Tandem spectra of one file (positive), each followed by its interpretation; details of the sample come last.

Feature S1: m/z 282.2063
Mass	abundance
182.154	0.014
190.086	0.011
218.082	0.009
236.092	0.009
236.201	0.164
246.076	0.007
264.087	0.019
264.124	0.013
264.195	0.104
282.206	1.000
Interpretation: Composition C16H28NO3+; not identified further. Observed at 158 s.
Peaks: 182.154: C11H20NO+ | 236.201: C15H26NO+ loss of CH2O2 | 264.195: C16H26NO2+ loss of H2O | 282.206: precursor

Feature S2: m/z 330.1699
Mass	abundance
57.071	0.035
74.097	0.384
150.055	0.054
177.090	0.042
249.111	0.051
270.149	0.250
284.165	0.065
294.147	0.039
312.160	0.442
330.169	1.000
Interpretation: Composition C19H24NO4+; not identified further. Observed at 175 s.
Peaks: 57.071: C4H9+ | 74.097: C4H12N+ | 150.055: C8H8NO2+ | 270.149: C17H20NO2+ loss of C2H4O2 | 284.165: C18H22NO2+ loss of CH2O2 | 312.160: C19H22NO3+ loss of H2O | 330.169: precursor

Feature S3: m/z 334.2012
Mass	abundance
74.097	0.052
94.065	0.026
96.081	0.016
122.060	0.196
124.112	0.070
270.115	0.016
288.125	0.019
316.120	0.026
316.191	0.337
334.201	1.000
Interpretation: Likely formula C19H27NO4 ([M+H]+, ion C19H28NO4+). Observed at 185 s.
Peaks: 74.097: C4H12N+ | 94.065: C6H8N+ | 96.081: C6H10N+ | 122.060: C7H8NO+ | 124.112: C8H14N+ | 316.191: C19H26NO3+ loss of H2O | 334.201: precursor

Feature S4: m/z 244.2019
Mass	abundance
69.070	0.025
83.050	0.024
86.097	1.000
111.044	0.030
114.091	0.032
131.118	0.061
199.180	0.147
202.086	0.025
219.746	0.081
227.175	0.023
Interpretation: Likely formula C12H25N3O2 ([M+H]+, ion C12H26N3O2+). Observed at 164 s.
Peaks: 86.097: C5H12N+ | 131.118: C6H15N2O+ | 199.180: C11H23N2O+ loss of CH3NO

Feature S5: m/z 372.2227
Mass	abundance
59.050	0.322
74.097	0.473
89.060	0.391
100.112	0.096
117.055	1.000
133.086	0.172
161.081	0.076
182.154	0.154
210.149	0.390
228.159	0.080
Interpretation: Composition C15H34NO9+; not identified further. Observed at 198 s.
Peaks: 59.050: C3H7O+ | 89.060: C4H9O2+ | 117.055: C5H9O3+ | 133.086: C6H13O3+ | 161.081: C7H13O4+ | 182.154: C11H20NO+ | 210.149: C12H20NO2+ | 228.159: C12H22NO3+

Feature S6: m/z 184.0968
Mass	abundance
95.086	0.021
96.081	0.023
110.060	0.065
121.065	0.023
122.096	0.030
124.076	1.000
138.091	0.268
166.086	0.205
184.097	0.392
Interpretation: Likely formula C9H13NO3 ([M+H]+, ion C9H14NO3+). Observed at 194 s.
Chance of each structure for C9H13NO3 [M+H]+: CC1(C)OC(=O)C2C(=O)NCCC21: 0.07 | O=C(O)CC12CCCN1C(=O)CC2 (in silico): 0.04 | none of these: 0.89
Peaks: 110.060: C6H8NO+ loss of C3H6O2 | 124.076: C7H10NO+ loss of C2H4O2 | 138.091: C8H12NO+ loss of CH2O2 | 166.086: C9H12NO2+ loss of H2O | 184.097: precursor

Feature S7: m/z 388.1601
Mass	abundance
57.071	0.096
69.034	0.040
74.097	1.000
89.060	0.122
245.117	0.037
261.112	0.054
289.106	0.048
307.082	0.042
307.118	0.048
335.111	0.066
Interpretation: Composition C17H26NO9+; not identified further. Observed at 174 s.
Peaks: 57.071: C4H9+ | 89.060: C4H9O2+ | 261.112: C15H17O4+ | 307.082: C15H15O7+ loss of C2H11NO2 | 307.118: C16H19O6+ loss of CH7NO3

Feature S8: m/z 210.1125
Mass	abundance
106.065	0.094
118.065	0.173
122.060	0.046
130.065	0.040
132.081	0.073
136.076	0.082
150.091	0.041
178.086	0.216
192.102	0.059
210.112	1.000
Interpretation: Likely formula C11H15NO3 ([M+H]+, ion C11H16NO3+). Observed at 186 s.
Chance of each structure for C11H15NO3 [M+H]+: methyl 5-(1-oxidopyridin-1-ium-3-yl)pentanoate, COC(=O)CCCCc1ccc[n+]([O-])c1: 0.30 | none of these: 0.70
Peaks: 106.065: C7H8N+ | 118.065: C8H8N+ loss of C3H8O3 | 122.060: C7H8NO+ loss of C4H8O2 | 130.065: C9H8N+ loss of C2H8O3 | 132.081: C9H10N+ loss of C2H6O3 | 136.076: C8H10NO+ loss of C3H6O2 | 150.091: C9H12NO+ loss of C2H4O2 | 178.086: C10H12NO2+ loss of CH4O | 192.102: C11H14NO2+ loss of H2O | 210.112: precursor

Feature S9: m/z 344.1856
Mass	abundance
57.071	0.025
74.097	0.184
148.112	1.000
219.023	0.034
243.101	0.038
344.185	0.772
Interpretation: Composition C20H26NO4+; not identified further. Observed at 189 s.
Peaks: 74.097: C4H12N+ | 148.112: C10H14N+ | 344.185: precursor

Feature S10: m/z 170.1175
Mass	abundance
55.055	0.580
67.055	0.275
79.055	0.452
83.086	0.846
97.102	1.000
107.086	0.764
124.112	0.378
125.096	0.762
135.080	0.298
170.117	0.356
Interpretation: Level 3: related to the [M+H-H2O]+ ion of Azelaic acid, O=C(O)CCCCCCCC(=O)O, with +HN -O (-0.9840 Da). 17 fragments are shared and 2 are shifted. That gives C9H16NO2+. The formula is firmer than the structure. Observed at 200 s.
Peaks: 55.055: C4H7+ | 67.055: C5H7+ | 79.055: C6H7+ loss of C3H9NO2 | 83.086: C6H11+ loss of C3H5NO2 | 97.102: C7H13+ loss of C2H3NO2 | 107.086: C8H11+ loss of CH5NO2 | 124.112: C8H14N+ loss of CH2O2 | 125.096: C8H13O+ loss of CH3NO | 135.080: C9H11O+ loss of H2O + NH3 | 170.117: precursor

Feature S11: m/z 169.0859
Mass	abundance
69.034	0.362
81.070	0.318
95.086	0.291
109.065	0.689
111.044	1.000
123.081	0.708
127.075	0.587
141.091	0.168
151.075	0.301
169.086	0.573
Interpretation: Composition C9H13O3+; not identified further. Observed at 169 s.
Chance of each structure for C9H12O3 [M+H]+: 3-methyl-2-(3-oxobutyl)-2H-furan-5-one, CC(=O)CCC1OC(=O)C=C1C: 0.18 | Epoxyoxophorone, CC1(C)CC(=O)C2OC2(C)C1=O: 0.04 | 2-(3-oxobutyl)cyclopentane-1,3-dione, CC(=O)CCC1C(=O)CCC1=O: 0.03 | CC(=O)CCC1=C(C)COC1=O (in silico): 0.03 | none of these: 0.72
Peaks: 69.034: C4H5O+ | 81.070: C6H9+ loss of C3H4O3 | 95.086: C7H11+ loss of C2H2O3 | 109.065: C7H9O+ loss of C2H4O2 | 111.044: C6H7O2+ loss of C3H6O | 123.081: C8H11O+ loss of CH2O2 | 127.075: C7H11O2+ loss of C2H2O | 141.091: C8H13O2+ loss of CO | 151.075: C9H11O2+ loss of H2O | 169.086: precursor

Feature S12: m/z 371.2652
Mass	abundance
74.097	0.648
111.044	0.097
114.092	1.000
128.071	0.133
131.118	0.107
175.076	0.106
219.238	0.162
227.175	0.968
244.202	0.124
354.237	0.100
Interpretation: Likely formula C18H34N4O4 ([M+H]+, ion C18H35N4O4+). Observed at 155 s.
Peaks: 74.097: C4H12N+ | 111.044: C6H7O2+ | 114.092: C6H12NO+ | 128.071: C6H10NO2+ | 131.118: C6H15N2O+ | 175.076: C11H11O2+ | 227.175: C12H23N2O2+ | 244.202: C12H26N3O2+

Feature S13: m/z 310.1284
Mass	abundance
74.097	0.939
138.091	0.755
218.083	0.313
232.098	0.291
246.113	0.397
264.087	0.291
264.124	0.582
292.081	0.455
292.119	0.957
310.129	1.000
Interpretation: Likely formula C15H19NO6 ([M+H]+, ion C15H20NO6+). Observed at 166 s.
Peaks: 74.097: C4H12N+ | 138.091: C8H12NO+ | 232.098: C13H14NO3+ loss of C2H6O3 | 246.113: C14H16NO3+ loss of CH2O2 + H2O | 264.087: C13H14NO5+ loss of C2H6O | 264.124: C14H18NO4+ loss of CH2O2 | 292.119: C15H18NO5+ loss of H2O | 310.129: precursor

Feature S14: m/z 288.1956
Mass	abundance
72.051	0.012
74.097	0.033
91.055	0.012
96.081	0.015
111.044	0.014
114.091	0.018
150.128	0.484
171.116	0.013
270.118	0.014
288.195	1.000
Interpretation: Composition C18H26NO2+; not identified further. Observed at 182 s.
Peaks: 74.097: C4H12N+ | 150.128: C10H16N+ | 288.195: precursor

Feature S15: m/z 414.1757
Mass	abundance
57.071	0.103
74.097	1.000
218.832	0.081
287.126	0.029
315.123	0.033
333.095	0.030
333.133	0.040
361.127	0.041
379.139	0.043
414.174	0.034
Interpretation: Composition C19H28NO9+; not identified further. Observed at 210 s.
Peaks: 57.071: C4H9+ | 379.139: C19H23O8+ loss of H2O + NH3 | 414.174: precursor

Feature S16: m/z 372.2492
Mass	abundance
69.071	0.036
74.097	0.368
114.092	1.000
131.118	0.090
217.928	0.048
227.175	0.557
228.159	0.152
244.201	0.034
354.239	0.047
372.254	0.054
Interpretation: Likely formula C18H33N3O5 ([M+H]+, ion C18H34N3O5+). Observed at 187 s.
Peaks: 74.097: C4H12N+ | 114.092: C6H12NO+ | 131.118: C6H15N2O+ | 227.175: C12H23N2O2+ | 228.159: C12H22NO3+ | 354.239: C18H32N3O4+ loss of H2O | 372.254: precursor

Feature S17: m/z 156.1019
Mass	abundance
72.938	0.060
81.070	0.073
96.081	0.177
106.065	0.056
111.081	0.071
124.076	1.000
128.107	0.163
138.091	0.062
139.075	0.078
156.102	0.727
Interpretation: Composition C8H14NO2+; not identified further. Observed at 216 s.
Peaks: 81.070: C6H9+ loss of C2H5NO2 | 96.081: C6H10N+ loss of C2H4O2 | 106.065: C7H8N+ loss of CH6O2 | 111.081: C7H11O+ loss of CH3NO | 124.076: C7H10NO+ loss of CH4O | 128.107: C7H14NO+ loss of CO | 138.091: C8H12NO+ loss of H2O | 139.075: C8H11O2+ loss of NH3 | 156.102: precursor

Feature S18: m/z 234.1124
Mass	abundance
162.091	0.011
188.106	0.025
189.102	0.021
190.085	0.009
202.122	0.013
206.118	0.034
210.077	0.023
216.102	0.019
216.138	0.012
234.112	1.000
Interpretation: Composition C13H16NO3+; not identified further. Observed at 165 s.
Peaks: 162.091: C10H12NO+ loss of C3H4O2 | 206.118: C12H16NO2+ loss of CO | 216.102: C13H14NO2+ loss of H2O | 234.112: precursor

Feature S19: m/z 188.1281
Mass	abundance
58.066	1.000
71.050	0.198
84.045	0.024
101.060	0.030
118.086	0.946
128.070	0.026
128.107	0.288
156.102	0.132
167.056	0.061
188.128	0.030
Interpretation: Likely formula C9H17NO3 ([M+H]+, ion C9H18NO3+). Observed at 198 s.
Peaks: 58.066: C3H8N+ | 71.050: C4H7O+ | 118.086: C5H12NO2+ loss of C4H6O | 128.107: C7H14NO+ loss of C2H4O2 | 156.102: C8H14NO2+ loss of CH4O | 188.128: precursor

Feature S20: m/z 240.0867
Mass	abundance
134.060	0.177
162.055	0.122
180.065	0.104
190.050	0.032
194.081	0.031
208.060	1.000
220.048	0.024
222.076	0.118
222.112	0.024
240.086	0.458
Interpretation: Likely formula C11H13NO5 ([M+H]+, ion C11H14NO5+). Observed at 173 s.
Peaks: 134.060: C8H8NO+ | 162.055: C9H8NO2+ loss of C2H6O3 | 180.065: C9H10NO3+ loss of C2H4O2 | 208.060: C10H10NO4+ loss of CH4O | 222.076: C11H12NO4+ loss of H2O | 240.086: precursor

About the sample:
Source given for the study: environmental samples
Acquired on: Q Exactive
Study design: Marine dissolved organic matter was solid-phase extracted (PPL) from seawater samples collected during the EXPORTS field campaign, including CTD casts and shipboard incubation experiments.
Sample: method: LC-MS/MS positive mode, Q Exactive; setting: shipboard incubation experiment; material: seawater dissolved organic matter (PPL extract)
Study: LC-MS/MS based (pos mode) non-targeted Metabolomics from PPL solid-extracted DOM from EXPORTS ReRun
